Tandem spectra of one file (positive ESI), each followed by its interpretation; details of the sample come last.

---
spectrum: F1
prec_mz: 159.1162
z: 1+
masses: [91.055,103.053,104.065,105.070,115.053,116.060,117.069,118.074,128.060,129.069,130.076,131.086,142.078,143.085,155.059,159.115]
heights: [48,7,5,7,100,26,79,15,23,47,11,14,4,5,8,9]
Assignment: Composition C12H15+; not identified further. May be an in-source fragment. Confidence 1.00. tR 236 s.
Peak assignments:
159.115: precursor
143.085: C11H11+ (CH4 lost)
131.086: C10H11+ (C2H4 lost)
129.069: C10H9+ (C2H6 lost)
117.069: C9H9+ (C3H6 lost)
115.053: C9H7+ (C3H8 lost)
105.070: C8H9+ (C4H6 lost)
91.055: C7H7+ (C5H8 lost)

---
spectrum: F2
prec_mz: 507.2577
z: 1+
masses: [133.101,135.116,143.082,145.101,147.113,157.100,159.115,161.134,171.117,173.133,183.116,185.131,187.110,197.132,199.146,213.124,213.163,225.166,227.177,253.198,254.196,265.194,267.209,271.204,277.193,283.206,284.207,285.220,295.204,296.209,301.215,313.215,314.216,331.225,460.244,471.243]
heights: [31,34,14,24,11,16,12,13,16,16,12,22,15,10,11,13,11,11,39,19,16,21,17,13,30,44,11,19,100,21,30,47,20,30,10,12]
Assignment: Composition C27H39O9+; not identified further. Class: Steroids and steroid derivatives. Confidence 0.92. tR 233 s.
Peak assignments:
331.225: C21H31O3+
313.215: C21H29O2+
301.215: C20H29O2+
295.204: C21H27O+
285.220: C20H29O+
283.206: C20H27O+
277.193: C21H25+
271.204: C19H27O+
267.209: C20H27+
265.194: C20H25+
227.177: C17H23+
213.163: C16H21+
197.132: C15H17+
185.131: C14H17+
183.116: C14H15+
173.133: C13H17+
171.117: C13H15+
159.115: C12H15+
145.101: C11H13+
135.116: C10H15+
133.101: C10H13+
Chance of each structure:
0.18 Cortolone-3-glucuronide, CC12CC(OC3OC(C(=O)O)C(O)C(O)C3O)CCC1CCC1C2C(=O)CC2(C)C1CCC2(O)C(O)CO as [M+H-2H2O]+
0.11 CC12CCC(OC3OC(C(=O)O)C(O)C(O)C3O)CC1CCC1C2C(O)CC2(C)C1CCC2(O)C(=O)CO as [M+H-2H2O]+
0.06 CC12CC(=O)C3C(CCC4CC(OC5OC(C(=O)O)C(O)C(O)C5O)CCC43C)C1CCC2C(=O)CO as [M+H-H2O]+
0.04 CC12CC(=O)C3C(CCC4CC(O)CCC43C)C1CCC2C(=O)COC1OC(C(=O)O)C(O)C(O)C1O as [M+H-H2O]+
0.61 other

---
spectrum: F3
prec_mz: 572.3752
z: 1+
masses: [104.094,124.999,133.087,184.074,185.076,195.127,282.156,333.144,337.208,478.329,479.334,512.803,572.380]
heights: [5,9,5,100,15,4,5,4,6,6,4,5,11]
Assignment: Lipid LPC 22:4 (C30H54NO7P, [M+H]+); chains and positions are not fixed. Confidence 0.93. tR 411 s.
Peak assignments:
478.329: C24H49NO6P+ (C6H6O lost)
124.999: C2H6O4P+

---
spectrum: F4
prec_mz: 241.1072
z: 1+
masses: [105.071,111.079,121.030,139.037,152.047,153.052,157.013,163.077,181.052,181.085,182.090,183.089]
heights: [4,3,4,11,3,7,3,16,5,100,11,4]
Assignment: Composition C12H17O5+; not identified further. This ion alone may not settle the call. Confidence 0.90. tR 279 s.
Peak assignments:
181.085: C10H13O3+ (C2H4O2 lost)

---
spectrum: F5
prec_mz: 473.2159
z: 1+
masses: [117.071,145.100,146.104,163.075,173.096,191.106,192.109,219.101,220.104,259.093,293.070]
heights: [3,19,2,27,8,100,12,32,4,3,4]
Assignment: Composition C26H33O8+; not identified further. Class: Phenylpropanoic acids. Confidence 0.98. tR 244 s.
Peak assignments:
219.101: C13H15O3+
191.106: C12H15O2+
173.096: C12H13O+
163.075: C10H11O2+
145.100: C11H13+

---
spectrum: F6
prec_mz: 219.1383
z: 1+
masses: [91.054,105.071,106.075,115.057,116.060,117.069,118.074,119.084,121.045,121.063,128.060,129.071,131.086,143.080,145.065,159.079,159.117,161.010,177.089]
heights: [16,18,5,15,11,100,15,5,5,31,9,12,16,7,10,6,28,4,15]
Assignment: Composition C14H19O2+; not identified further. Confidence 1.00. tR 282 s.
Peak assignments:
159.117: C12H15+ (C2H4O2 lost)
145.065: C10H9O+ (C4H10O lost)
131.086: C10H11+ (C4H8O2 lost)
129.071: C10H9+ (C4H10O2 lost)
121.063: C8H9O+ (C6H10O lost)
117.069: C9H9+
105.071: C8H9+
91.054: C7H7+
Chance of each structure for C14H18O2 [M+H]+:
0.17 methyl (2R)-2-[4-(2-methylprop-1-enyl)phenyl]propanoate, COC(=O)C(C)c1ccc(C=C(C)C)cc1
0.83 other

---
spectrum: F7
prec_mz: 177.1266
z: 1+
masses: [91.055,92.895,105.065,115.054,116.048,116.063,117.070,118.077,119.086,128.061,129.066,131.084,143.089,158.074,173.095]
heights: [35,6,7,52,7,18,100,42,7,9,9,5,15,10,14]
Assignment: Composition C12H17O+; not identified further. Confidence 1.00. tR 244 s.
Peak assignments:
119.086: C9H11+ (C3H6O lost)
117.070: C9H9+ (C3H8O lost)
115.054: C9H7+ (C3H10O lost)
91.055: C7H7+ (C5H10O lost)

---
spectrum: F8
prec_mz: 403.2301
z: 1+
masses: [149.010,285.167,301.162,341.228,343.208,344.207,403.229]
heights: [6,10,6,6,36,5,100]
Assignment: Ion C18H36NaO8+, likely [M+Na]+ of C18H36O8; structure open. Confidence 0.96. tR 253 s.
Peak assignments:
403.229: precursor
343.208: C16H32NaO6+ (C2H4O2 lost)
341.228: C17H34NaO5+ (CH2O3 lost)

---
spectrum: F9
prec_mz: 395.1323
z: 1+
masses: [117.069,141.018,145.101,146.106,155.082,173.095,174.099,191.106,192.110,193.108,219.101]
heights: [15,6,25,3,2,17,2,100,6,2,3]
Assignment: Composition C19H23O9+; not identified further. Confidence 0.92. tR 211 s.
Peak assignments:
191.106: C12H15O2+
173.095: C12H13O+
145.101: C11H13+
141.018: C6H5O4+
117.069: C9H9+
Chance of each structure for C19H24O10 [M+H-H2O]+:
0.30 CC(Cc1ccc(C(C)C(=O)OC2OC(C(=O)O)C(O)C(O)C2O)cc1)C(=O)O
0.70 other

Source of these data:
Sample origin: Homo sapiens
Instrument: maXis
Material: plasma
Data set: S aureus infection biomarkers
